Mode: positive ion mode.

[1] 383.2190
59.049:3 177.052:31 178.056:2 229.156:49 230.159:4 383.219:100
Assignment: Ion C22H32NaO4+, likely [M+Na]+ of C22H32O4; structure open. Likely class: Prenol lipids. RT = 5.8 min.
Peak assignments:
59.049: C3H7O+
177.052: C8H10NaO3+
229.156: C14H22NaO+ loss of C8H10O3
383.219: C22H32NaO4+ precursor

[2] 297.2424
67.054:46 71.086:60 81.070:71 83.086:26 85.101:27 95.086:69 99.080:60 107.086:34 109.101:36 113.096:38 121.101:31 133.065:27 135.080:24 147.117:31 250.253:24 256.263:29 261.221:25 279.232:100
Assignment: The ion is C18H33O3+. RT = 5.8 min.
Peak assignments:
67.054: C5H7+
71.086: C5H11+
81.070: C6H9+
83.086: C6H11+
85.101: C6H13+
95.086: C7H11+
99.080: C6H11O+ loss of C12H22O2
107.086: C8H11+ loss of C10H22O3
109.101: C8H13+ loss of C10H20O3
113.096: C7H13O+ loss of C11H20O2
121.101: C9H13+ loss of C9H20O3
133.065: C9H9O+ loss of C9H24O2
135.080: C9H11O+ loss of C9H22O2
147.117: C11H15+ loss of C7H18O3
261.221: C18H29O+ loss of 2 H2O
279.232: C18H31O2+ loss of H2O

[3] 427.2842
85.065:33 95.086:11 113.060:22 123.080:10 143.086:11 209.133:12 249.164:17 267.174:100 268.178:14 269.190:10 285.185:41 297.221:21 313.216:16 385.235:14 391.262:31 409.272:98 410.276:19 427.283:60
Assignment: The ion is C27H39O4+. Likely class: Steroids and steroid derivatives. RT = 5.9 min.
Peak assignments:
85.065: C5H9O+
95.086: C7H11+
113.060: C6H9O2+
123.080: C8H11O+
143.086: C11H11+
209.133: C16H17+
249.164: C19H21+ loss of C8H18O4
267.174: C19H23O+ loss of C8H16O3
269.190: C19H25O+ loss of C8H14O3
285.185: C19H25O2+ loss of C8H14O2
297.221: C21H29O+ loss of C6H10O3
313.216: C21H29O2+ loss of C6H10O2
391.262: C27H35O2+ loss of 2 H2O
409.272: C27H37O3+ loss of H2O
427.283: C27H39O4+ precursor

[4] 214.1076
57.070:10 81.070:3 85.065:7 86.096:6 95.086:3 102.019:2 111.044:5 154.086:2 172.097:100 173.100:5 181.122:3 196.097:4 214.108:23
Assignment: The ion is C10H16NO4+. RT = 5.8 min.
Peak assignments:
57.070: C4H9+ loss of C6H7NO4
85.065: C5H9O+ loss of C5H7NO3
86.096: C5H12N+ loss of C5H4O4
111.044: C6H7O2+ loss of C4H9NO2
172.097: C8H14NO3+ loss of C2H2O
214.108: C10H16NO4+ precursor

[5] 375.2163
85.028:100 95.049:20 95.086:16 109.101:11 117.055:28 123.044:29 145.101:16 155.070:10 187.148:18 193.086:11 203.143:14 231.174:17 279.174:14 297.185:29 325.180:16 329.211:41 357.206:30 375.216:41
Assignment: The ion is C22H31O5+. Likely class: Prenol lipids. RT = 5.8 min.
Peak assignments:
85.028: C4H5O2+
95.049: C6H7O+
95.086: C7H11+
109.101: C8H13+
117.055: C5H9O3+
123.044: C7H7O2+
145.101: C11H13+
155.070: C8H11O3+
187.148: C14H19+ loss of C8H12O5
193.086: C11H13O3+ loss of C11H18O2
203.143: C14H19O+ loss of C8H12O4
231.174: C16H23O+ loss of C6H8O4
279.174: C20H23O+ loss of C2H8O4
297.185: C20H25O2+ loss of C2H6O3
325.180: C21H25O3+ loss of CH6O2
329.211: C21H29O3+ loss of CH2O2
357.206: C22H29O4+ loss of H2O
375.216: C22H31O5+ precursor

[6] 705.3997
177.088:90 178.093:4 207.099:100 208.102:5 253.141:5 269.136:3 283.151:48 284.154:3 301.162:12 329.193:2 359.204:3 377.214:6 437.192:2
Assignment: No confident match or formula. RT = 5.8 min

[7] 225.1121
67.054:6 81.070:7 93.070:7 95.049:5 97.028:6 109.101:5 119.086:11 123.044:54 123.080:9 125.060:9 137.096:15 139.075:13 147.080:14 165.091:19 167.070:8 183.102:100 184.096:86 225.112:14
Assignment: Ion C12H17O4+, likely [M+H]+ of C12H16O4; structure open. RT = 5.8 min.
Peak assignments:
67.054: C5H7+ loss of C7H10O4
81.070: C6H9+ loss of C6H8O4
93.070: C7H9+ loss of C5H8O4
95.049: C6H7O+ loss of C6H10O3
97.028: C5H5O2+ loss of C7H12O2
109.101: C8H13+ loss of C4H4O4
119.086: C9H11+ loss of C3H6O4
123.044: C7H7O2+ loss of C5H10O2
123.080: C8H11O+ loss of C4H6O3
125.060: C7H9O2+ loss of C5H8O2
137.096: C9H13O+ loss of C3H4O3
139.075: C8H11O2+ loss of C4H6O2
147.080: C10H11O+ loss of C2H6O3
165.091: C10H13O2+ loss of C2H4O2
167.070: C9H11O3+ loss of C3H6O
183.102: C10H15O3+ loss of C2H2O
225.112: C12H17O4+ precursor

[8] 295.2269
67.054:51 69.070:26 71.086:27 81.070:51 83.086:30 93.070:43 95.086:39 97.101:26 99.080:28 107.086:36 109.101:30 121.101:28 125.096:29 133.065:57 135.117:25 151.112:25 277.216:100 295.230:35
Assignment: The ion is C18H31O3+. RT = 5.8 min.
Peak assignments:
67.054: C5H7+
69.070: C5H9+
71.086: C5H11+
81.070: C6H9+
83.086: C6H11+
93.070: C7H9+
95.086: C7H11+
97.101: C7H13+ loss of C11H18O3
99.080: C6H11O+ loss of C12H20O2
107.086: C8H11+ loss of C10H20O3
109.101: C8H13+ loss of C10H18O3
121.101: C9H13+ loss of C9H18O3
125.096: C8H13O+ loss of C10H18O2
133.065: C9H9O+ loss of C9H22O2
135.117: C10H15+ loss of C8H16O3
151.112: C10H15O+ loss of C8H16O2
277.216: C18H29O2+ loss of H2O
295.230: C18H31O3+ precursor

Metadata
Sample origin: Alternaria
MS platform: Q Exactive
Study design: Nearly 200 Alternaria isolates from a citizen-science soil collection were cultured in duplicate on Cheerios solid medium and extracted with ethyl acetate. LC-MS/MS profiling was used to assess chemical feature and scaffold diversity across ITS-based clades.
Material: fungal culture extract
Time: 3 weeks
Extract: ethyl acetate
Method: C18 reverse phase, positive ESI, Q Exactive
Project: Chemical and Genetic Fungal Diversity
